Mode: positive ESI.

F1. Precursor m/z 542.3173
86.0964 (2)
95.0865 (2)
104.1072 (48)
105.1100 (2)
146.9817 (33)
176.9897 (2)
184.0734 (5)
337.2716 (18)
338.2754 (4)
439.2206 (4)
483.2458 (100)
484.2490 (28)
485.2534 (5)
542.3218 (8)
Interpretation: Assigned ions: 483.2458 C23H41NaO7P+, 104.1072 C5H14NO+. Ion formula C26H50NNaO7P+; adduct and structure open. (p = 0.99). It comes off at 384 s.

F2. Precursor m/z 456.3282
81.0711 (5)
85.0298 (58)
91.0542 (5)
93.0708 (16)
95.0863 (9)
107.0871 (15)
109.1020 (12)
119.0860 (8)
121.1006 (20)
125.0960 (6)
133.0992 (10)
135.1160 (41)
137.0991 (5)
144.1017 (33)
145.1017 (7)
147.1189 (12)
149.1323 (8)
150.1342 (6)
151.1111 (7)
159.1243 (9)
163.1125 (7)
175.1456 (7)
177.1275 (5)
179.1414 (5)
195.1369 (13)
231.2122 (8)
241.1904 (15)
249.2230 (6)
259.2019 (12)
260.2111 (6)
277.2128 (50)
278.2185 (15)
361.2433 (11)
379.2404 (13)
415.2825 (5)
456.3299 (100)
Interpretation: acylcarnitine; CAR 18:2;O2; C25H45NO6; [M+H]+. It comes off at 341 s.

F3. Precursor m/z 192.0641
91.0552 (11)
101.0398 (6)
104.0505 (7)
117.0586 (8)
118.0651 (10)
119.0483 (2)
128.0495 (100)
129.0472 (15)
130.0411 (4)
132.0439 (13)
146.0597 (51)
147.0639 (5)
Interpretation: Assigned ions: 146.0597 C9H8NO+, 132.0439 C8H6NO+, 128.0495 C9H6N+. Neutral formula C10H9NO3 ([M+H]+); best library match (2-oxo-2,3-dihydro-1H-indol-3-yl)acetic acid, SMILES O=C(O)CC1C(=O)Nc2ccccc21. Alternative with the same formula: 2-oxo-1,2,3,4-tetrahydroquinoline-4-carboxylic acid (O=C1CC(C(=O)O)c2ccccc2N1). (Organoheterocyclic compounds / Indoles and derivatives). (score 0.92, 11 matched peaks). It comes off at 189 s.

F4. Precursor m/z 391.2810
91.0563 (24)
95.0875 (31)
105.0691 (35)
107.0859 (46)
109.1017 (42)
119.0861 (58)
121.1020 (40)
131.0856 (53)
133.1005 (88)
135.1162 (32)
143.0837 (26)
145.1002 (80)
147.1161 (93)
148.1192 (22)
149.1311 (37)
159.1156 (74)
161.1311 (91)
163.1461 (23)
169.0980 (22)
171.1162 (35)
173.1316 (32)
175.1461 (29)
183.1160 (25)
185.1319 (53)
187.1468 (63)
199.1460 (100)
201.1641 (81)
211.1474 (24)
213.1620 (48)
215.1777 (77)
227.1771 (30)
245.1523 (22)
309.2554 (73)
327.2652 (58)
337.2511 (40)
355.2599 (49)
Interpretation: Assigned ions: 201.1641 C15H21+, 147.1161 C11H15+, 145.1002 C11H13+, 133.1005 C10H13+. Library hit: 12-Ketolithocholic acid; C24H38O4; [M+H]+; CC(CCC(=O)O)C1CCC2C3CCC4CC(O)CCC4(C)C3CC(=O)C12C. It comes off at 342 s.

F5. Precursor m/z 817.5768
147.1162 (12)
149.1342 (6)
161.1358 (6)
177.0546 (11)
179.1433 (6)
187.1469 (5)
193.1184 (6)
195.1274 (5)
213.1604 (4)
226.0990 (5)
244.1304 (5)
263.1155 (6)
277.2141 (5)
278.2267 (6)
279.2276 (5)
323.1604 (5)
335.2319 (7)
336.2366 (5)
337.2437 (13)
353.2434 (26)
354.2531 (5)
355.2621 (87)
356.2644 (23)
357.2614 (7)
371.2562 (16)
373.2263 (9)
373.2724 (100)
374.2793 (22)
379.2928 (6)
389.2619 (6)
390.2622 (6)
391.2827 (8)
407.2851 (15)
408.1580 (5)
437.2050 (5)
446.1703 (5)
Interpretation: Assigned ions: 373.2724 C24H37O3+, 371.2562 C24H35O3+, 355.2621 C24H35O2+, 147.1162 C11H15+. Ion formula C48H81O10+; adduct and structure open. Class: Steroids and steroid derivatives. (p = 1.00). It comes off at 307 s.
Candidates for C24H40O5 [2M+H]+, with the chance of each: Muricholic acid, CC(CCC(=O)O)C1CCC2C3C(O)C(O)C4CC(O)CCC4(C)C3CCC12C, p=30%; CC(CCC(=O)O)C1CCC2C3C(O)CC4CC(O)CCC4(C)C3C(O)CC12C, p=7%; something else, p=63%

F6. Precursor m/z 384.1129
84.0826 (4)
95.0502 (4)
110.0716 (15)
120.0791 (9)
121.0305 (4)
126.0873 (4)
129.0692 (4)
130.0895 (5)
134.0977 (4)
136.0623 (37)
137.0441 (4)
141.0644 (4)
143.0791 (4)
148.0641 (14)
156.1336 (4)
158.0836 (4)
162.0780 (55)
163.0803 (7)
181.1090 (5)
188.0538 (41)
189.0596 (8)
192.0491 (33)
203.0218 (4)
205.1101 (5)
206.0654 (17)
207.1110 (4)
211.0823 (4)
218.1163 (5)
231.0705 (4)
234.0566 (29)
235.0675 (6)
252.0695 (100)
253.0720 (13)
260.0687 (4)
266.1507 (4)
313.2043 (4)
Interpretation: Characteristic ions: 136.0623 protonated adenine. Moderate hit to S-N6-succinyladenosine, O=C(O)CC(Nc1ncnc2c1ncn2C1OC(CO)C(O)C1O)C(=O)O; C14H17N5O8 as [M+H]+. The formula is firmer than the structure. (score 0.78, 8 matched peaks). It comes off at 142 s.

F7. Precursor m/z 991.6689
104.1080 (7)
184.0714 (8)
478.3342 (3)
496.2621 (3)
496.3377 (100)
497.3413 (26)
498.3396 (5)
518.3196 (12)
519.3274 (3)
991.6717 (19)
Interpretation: Ion formula C48H101N2O14P2+; adduct and structure open. (p = 0.98). It comes off at 397 s.

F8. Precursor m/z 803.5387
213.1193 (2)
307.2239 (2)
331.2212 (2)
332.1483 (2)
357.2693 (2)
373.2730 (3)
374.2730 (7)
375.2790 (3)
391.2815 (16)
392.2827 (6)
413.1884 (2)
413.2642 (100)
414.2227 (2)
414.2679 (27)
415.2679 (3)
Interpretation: Peaks explained: 413.2642 C24H38NaO4+, 391.2815 C22H40NaO4+. Ion formula C48H76NaO8+; adduct and structure open. Class: Steroids and steroid derivatives. (p = 1.00). It comes off at 356 s.

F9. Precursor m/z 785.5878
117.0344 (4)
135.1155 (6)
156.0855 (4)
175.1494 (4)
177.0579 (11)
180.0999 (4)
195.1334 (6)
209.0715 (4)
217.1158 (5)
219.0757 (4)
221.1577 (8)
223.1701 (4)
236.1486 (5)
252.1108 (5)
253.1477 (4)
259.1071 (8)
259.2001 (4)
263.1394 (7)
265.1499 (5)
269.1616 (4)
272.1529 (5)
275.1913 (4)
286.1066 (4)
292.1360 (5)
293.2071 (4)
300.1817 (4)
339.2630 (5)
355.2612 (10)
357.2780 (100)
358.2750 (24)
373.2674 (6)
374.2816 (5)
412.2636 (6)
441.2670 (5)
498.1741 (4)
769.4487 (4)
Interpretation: Assigned ions: 357.2780 C24H37O2+, 117.0344 C8H5O+. Ion formula C48H81O8+; adduct and structure open. (p = 0.98). It comes off at 329 s.

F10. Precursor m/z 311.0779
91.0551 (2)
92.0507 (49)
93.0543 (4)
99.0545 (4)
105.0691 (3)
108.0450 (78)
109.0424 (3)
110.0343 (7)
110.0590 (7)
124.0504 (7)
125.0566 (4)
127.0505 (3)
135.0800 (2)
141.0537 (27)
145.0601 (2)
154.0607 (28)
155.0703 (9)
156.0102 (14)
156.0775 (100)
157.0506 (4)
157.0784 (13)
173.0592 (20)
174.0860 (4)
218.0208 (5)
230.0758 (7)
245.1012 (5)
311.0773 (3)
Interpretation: Peaks explained: 156.0775 C6H10N3O2+, 155.0703 C8H11O3+, 154.0607 C6H8N3O2+, 141.0537 C7H9O3+, 124.0504 C5H6N3O+, 108.0450 C6H6NO+. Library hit: Sulfadimethoxine; C12H14N4O4S; [M+H]+; COc1cc(NS(=O)(=O)c2ccc(N)cc2)nc(OC)n1. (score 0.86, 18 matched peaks). It comes off at 259 s.

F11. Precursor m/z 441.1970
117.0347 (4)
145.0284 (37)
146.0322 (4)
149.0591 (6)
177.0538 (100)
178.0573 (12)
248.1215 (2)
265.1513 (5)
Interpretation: [M+H]+ of C24H28N2O6: Diferuloyl putrescine, COc1cc(C=CC(=O)NCCCCNC(=O)C=Cc2ccc(O)c(OC)c2)ccc1O. Class: Cinnamic acids and derivatives. (p = 0.92). It comes off at 254 s.
Candidates for C24H28N2O6 [M+H]+, with the chance of each: Diferuloyl putrescine, COc1cc(C=CC(=O)NCCCCNC(=O)C=Cc2ccc(O)c(OC)c2)ccc1O, p=92%; something else, p=8%

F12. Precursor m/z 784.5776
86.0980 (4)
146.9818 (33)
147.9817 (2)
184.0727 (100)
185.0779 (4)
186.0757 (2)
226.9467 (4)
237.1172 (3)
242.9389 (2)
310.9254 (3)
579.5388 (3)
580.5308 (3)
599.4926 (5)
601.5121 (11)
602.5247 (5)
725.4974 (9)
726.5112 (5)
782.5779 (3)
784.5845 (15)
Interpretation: Assigned ions: 602.5247 C35H73NO4P+, 184.0727 C5H15NO4P+. Lipid PC 36:3 (C44H82NO8P, [M+H]+); chains and positions are not fixed. (p = 0.94). It comes off at 789 s.

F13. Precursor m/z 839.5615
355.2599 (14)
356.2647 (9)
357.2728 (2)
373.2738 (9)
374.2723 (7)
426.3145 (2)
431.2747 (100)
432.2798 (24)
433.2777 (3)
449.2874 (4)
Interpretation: Fragment formulas: 449.2874 C24H42NaO6+, 373.2738 C24H37O3+, 355.2599 C22H36NaO2+. Ion formula C48H80NaO10+; adduct and structure open. Class: Steroids and steroid derivatives. (p = 1.00). It comes off at 299 s.

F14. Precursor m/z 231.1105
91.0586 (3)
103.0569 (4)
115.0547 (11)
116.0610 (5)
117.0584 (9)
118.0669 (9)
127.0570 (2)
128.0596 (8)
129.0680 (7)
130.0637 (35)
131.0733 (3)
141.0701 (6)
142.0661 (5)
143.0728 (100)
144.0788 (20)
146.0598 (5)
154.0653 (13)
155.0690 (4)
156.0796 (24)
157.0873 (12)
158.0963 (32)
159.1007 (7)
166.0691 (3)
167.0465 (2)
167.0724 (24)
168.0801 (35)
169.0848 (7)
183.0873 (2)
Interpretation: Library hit: Tetrahydroharman-3-carboxylic acid; C13H14N2O2; [M+H]+; CC1NC(C(=O)O)Cc2c1[nH]c1ccccc21. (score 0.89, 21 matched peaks). It comes off at 176 s.

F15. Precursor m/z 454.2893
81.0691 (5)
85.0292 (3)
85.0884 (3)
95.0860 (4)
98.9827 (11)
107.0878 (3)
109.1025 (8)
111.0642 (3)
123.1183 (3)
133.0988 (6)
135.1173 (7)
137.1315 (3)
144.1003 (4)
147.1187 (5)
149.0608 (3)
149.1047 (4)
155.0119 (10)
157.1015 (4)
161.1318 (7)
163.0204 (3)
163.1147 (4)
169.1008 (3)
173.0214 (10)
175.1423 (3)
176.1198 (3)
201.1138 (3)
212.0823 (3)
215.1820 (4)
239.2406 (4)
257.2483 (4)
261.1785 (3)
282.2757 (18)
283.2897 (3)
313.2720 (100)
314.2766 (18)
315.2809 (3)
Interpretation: Fragment formulas: 173.0214 C3H10O6P+, 135.1173 C10H15+. lysophosphatidylethanolamine; LPE 16:0; C21H44NO7P; [M+H]+. It comes off at 393 s.

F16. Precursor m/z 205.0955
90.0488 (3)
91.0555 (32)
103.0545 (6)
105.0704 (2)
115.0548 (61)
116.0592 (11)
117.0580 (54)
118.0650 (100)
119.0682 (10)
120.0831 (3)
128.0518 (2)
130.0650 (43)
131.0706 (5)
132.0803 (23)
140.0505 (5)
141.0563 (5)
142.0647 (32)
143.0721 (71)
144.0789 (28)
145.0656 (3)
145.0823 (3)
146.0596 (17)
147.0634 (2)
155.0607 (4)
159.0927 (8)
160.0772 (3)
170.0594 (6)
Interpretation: C11H12N2O2, seen as [M+H]+. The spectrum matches Tryptophan, NC(Cc1c[nH]c2ccccc12)C(=O)O (MSI level 2). (Organoheterocyclic compounds / Indoles and derivatives). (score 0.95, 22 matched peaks). It comes off at 139 s.

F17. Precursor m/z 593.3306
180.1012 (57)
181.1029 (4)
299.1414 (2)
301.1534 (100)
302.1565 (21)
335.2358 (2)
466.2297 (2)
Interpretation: Fragments: 301.1534 C17H21N2O3+, 180.1012 C10H14NO2+. Ion formula C33H45N4O6+; adduct and structure open. Class: Tetrapyrroles and derivatives. (p = 1.00). It comes off at 430 s.

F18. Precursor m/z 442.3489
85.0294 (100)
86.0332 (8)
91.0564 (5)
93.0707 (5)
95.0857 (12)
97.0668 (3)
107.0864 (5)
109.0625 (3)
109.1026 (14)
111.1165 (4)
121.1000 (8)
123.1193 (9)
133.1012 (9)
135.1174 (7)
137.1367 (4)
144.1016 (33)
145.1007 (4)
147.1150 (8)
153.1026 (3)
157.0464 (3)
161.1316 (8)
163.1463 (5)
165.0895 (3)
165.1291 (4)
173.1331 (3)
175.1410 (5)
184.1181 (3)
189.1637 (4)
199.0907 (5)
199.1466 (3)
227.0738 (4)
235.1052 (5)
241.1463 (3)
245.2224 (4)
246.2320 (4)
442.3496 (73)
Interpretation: Level 3: CAR 18:1;O | C25H47NO5 | [M+H]+. It comes off at 347 s.

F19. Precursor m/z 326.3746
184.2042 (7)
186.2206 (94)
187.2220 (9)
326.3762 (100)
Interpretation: Didecyl-dimethylammonium, CCCCCCCCCC[N+](C)(C)CCCCCCCCCC or a close isomer (C22H48N, [M]+). Class: Organonitrogen compounds. (p = 0.96). It comes off at 468 s.
Candidates for C22H48N [M]+, with the chance of each: Didecyl-dimethylammonium, CCCCCCCCCC[N+](C)(C)CCCCCCCCCC, p=96%; something else, p=4%

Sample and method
Species: Mus musculus
MS platform: maXis 4G
Study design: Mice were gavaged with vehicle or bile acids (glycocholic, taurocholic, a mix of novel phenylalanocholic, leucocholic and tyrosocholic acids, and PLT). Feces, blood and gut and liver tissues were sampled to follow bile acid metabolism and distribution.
Material: feces
Treatment: vehicle
Extract: methanol-water (7:3)
Dataset: Bile acids gavage experiment
Keywords: bile acids, mice
